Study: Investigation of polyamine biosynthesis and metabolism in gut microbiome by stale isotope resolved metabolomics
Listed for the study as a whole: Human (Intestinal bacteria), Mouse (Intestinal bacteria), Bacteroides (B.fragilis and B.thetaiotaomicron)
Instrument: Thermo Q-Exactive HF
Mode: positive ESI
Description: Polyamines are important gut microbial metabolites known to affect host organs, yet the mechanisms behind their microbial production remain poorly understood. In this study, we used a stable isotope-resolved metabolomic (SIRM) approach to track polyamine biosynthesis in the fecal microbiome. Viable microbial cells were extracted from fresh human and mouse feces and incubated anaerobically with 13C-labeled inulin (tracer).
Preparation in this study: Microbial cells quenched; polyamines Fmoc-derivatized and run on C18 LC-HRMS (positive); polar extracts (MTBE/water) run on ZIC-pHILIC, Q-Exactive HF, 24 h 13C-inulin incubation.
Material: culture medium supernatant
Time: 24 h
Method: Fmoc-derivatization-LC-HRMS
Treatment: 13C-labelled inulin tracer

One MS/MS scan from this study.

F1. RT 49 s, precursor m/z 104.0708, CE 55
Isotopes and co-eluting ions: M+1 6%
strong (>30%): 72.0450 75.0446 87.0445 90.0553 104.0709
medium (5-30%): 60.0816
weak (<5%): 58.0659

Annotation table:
F1 (104.0708): Likely formula C4H9NO2 ([M+H]+, ion C4H10NO2+).
Peak assignments: 104.0709 = precursor; 90.0553 = C3H8NO2+ (loss of CH2); 87.0445 = C4H7O2+ (loss of NH3); 75.0446 = C3H7O2+ (loss of CH3N); 72.0450 = C3H6NO+ (loss of CH4O); 60.0816 = C3H10N+ (loss of CO2)
Possible structures for C4H9NO2 [M+H]+ (probability): Beta-alanine methyl ester, COC(=O)CCN 0.37; not listed 0.63
